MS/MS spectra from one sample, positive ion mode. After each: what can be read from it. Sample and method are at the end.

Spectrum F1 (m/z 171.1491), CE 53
72.0446:100%[C3H6NO+ (C6H13N lost)]  84.0809:93%[C5H10N+ (C4H9NO lost)]  130.0865:82%  171.1496:52%[C9H19N2O+ (precursor)]  84.0445:42%[C4H6NO+ (C5H13N lost)]  55.0546:28%[C4H7+ (C5H12N2O lost)]  89.0709:23%[C3H9N2O+ (C6H10 lost)]  56.0499:20%[C3H6N+ (C6H13NO lost)]  83.0856:19%[C6H11+ (C3H8N2O lost)]  130.0501:17%  130.1593:14%  92.0024:13%  130.0951:12%  154.9301:12%  57.0700:11%[C4H9+ (C5H10N2O lost)]  55.9264:10%
-> Ion formula C9H19N2O+; adduct and structure open. Observed at 19.9 min.
Candidates for C9H18N2O [M+H]+, with the chance of each: 3-Cyclohexyl-1,1-dimethylurea, CN(C)C(=O)NC1CCCCC1: 17%; none of these: 83%

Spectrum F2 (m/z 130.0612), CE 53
88.0394:100%[C3H6NO2+ (CH2N2 lost)]  71.0129:71%[C3H3O2+ (CH5N3 lost)]  85.0398:11%[C3H5N2O+ (CH3NO lost)]  57.0703:10%  74.0965:8%  84.0809:6%
-> Ion C4H8N3O2+, likely [M+H]+ of C4H7N3O2; structure open. Observed at 32.7 min.

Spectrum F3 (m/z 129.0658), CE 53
71.0129:100%[C3H3O2+ (C2H6N2 lost)]  88.0758:95%  88.0394:93%[C3H6NO2+ (C2H3N lost)]  70.0652:19%[C4H8N+ (CHNO2 lost)]  83.0603:15%[C4H7N2+ (CH2O2 lost)]  70.0288:10%[C3H4NO+ (C2H5NO lost)]
-> Ion formula C5H9N2O2+; adduct and structure open. Likely class: Carboxylic acids and derivatives. Observed at 31.4 min.

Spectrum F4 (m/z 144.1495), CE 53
72.0809:100%[C4H10N+ (C3H8N2 lost)]  98.0965:62%[C6H12N+ (CH6N2 lost)]  127.1232:50%[C7H15N2+ (NH3 lost)]  99.0918:43%[C5H11N2+ (C2H7N lost)]  62.9295:18%  70.0653:14%[C4H8N+ (C3H10N2 lost)]  92.0026:12%  144.1497:11%[C7H18N3+ (precursor)]  84.0808:11%[C5H10N+ (C2H8N2 lost)]  98.0600:8%  84.0165:7%  121.9663:7%
-> Ion C7H18N3+, likely [M+H]+ of C7H17N3; structure open. Likely class: Organonitrogen compounds. Observed at 19.3 min.
Candidates for C7H17N3 [M+H]+, with the chance of each: N'-(3-iminopropyl)butane-1,4-diamine, N=CCCNCCCCN: 44%; none of these: 56%

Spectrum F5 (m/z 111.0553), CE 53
111.0555:100%[C5H7N2O+ (precursor)]  82.0526:50%  83.0604:38%[C4H7N2+ (CO lost)]  81.0448:12%[C4H5N2+ (CH2O lost)]  96.8697:12%  92.0040:9%  69.0450:9%[C3H5N2+ (C2H2O lost)]
-> Ion C5H7N2O+, likely [M+H]+ of C5H6N2O; structure open. Observed at 20.5 min.
Candidates for C5H6N2O [M+H]+, with the chance of each: Imidazole-4-acetaldehyde, O=CCc1c[nH]cn1: 30%; 2-(1H-imidazol-2-yl)ethenol, OC=Cc1ncc[nH]1: 8%; 1,2-dihydropyrazine-2-carbaldehyde, O=CC1C=NC=CN1: 5%; none of these: 57%

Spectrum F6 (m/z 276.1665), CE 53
276.1669:100%[C10H22N5O4+ (precursor)]  70.0653:83%[C4H8N+]  60.0447:26%[C2H6NO+]  130.0863:12%[C6H12NO2+ (C4H10N4O2 lost)]  172.1087:8%[C7H14N3O2+ (C3H8N2O2 lost)]  175.1198:7%[C6H15N4O2+ (C4H7NO2 lost)]  112.0869:6%[C5H10N3+ (C5H12N2O4 lost)]  115.0871:6%[C5H11N2O+ (C5H11N3O3 lost)]  116.0707:6%[C5H10NO2+ (C5H12N4O2 lost)]  259.1413:5%[C10H19N4O4+ (NH3 lost)]  60.0558:4%  71.0491:4%[C4H7O+]  260.1106:3%  72.9368:3%
-> Ion C10H22N5O4+, likely [M+H]+ of C10H21N5O4; structure open. Likely class: Carboxylic acids and derivatives. Observed at 18.0 min.

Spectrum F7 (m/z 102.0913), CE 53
87.0680:100%  102.0915:80%[C5H12NO+ (precursor)]  61.0400:61%  72.0445:28%[C3H6NO+ (C2H6 lost)]  61.0288:15%  70.0652:7%[C4H8N+ (CH4O lost)]  58.0653:6%[C3H8N+ (C2H4O lost)]
-> Ion formula C5H12NO+; adduct and structure open. Observed at 27.1 min.

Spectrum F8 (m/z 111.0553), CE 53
111.0556:100%[C5H7N2O+ (precursor)]  82.0527:54%  83.0605:32%[C4H7N2+ (CO lost)]  96.0681:10%  75.0288:8%
-> Ion formula C5H7N2O+; adduct and structure open. Observed at 21.7 min.
Candidates for C5H6N2O [M+H]+, with the chance of each: Imidazole-4-acetaldehyde, O=CCc1c[nH]cn1: 11%; none of these: 89%

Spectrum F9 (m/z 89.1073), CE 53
72.0809:100%[C4H10N+ (NH3 lost)]  73.0842:21%  70.0653:10%
-> Ion formula C4H13N2+; adduct and structure open. Likely class: Organonitrogen compounds. Observed at 21.7 min.
Candidates for C4H12N2 [M+H]+, with the chance of each: 1,1-Dimethylethylenediamine, CN(C)CCN: 49%; Putrescine, NCCCCN: 7%; none of these: 44%

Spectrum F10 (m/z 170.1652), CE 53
99.0918:100%[C5H11N2+ (C4H9N lost)]  72.0809:85%[C4H10N+ (C5H10N2 lost)]  170.1654:52%[C9H20N3+ (precursor)]  84.0444:6%  92.0024:4%
-> Ion formula C9H20N3+; adduct and structure open. Observed at 18.1 min.

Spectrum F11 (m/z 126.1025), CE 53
109.0762:100%[C6H9N2+ (NH3 lost)]  126.1027:28%[C6H12N3+ (precursor)]  68.0497:22%[C4H6N+ (C2H6N2 lost)]  108.0446:8%  67.0419:7%  80.0496:7%[C5H6N+ (CH6N2 lost)]  97.0762:6%[C5H9N2+ (CH3N lost)]  81.0451:5%[C4H5N2+ (C2H7N lost)]  82.0652:4%[C5H8N+ (CH4N2 lost)]  56.0499:4%[C3H6N+ (C3H6N2 lost)]
-> Ion C6H12N3+, likely [M+H]+ of C6H11N3; structure open. Observed at 19.1 min.

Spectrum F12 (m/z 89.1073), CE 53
72.0809:100%[C4H10N+ (NH3 lost)]  72.0444:4%
-> C4H12N2, seen as [M+H]+; assigned to Putrescine, NCCCCN. Observed at 22.3 min.
Candidates for C4H12N2 [M+H]+, with the chance of each: Putrescine, NCCCCN: 91%; none of these: 9%

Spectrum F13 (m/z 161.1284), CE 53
84.0809:100%[C5H10N+ (C2H7NO2 lost)]  144.1021:22%[C7H14NO2+ (NH3 lost)]  56.0499:14%[C3H6N+ (C4H11NO2 lost)]
-> Ion formula C7H17N2O2+; adduct and structure open. Likely class: Carboxylic acids and derivatives. Observed at 18.4 min.

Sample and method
Organism: Mus musculus
Instrument: Thermo Q Exactive Orbitrap
Study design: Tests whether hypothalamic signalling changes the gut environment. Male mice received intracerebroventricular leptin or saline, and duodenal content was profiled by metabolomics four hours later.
This injection: treatment: vehicle (saline); material: duodenum intestinal content; time: 4 h after injection; chromatography: HILIC; Merck SeQuant ZIC-HILIC (150 x 2.1 mm, 5 µm); sample source: Intestinal content
Data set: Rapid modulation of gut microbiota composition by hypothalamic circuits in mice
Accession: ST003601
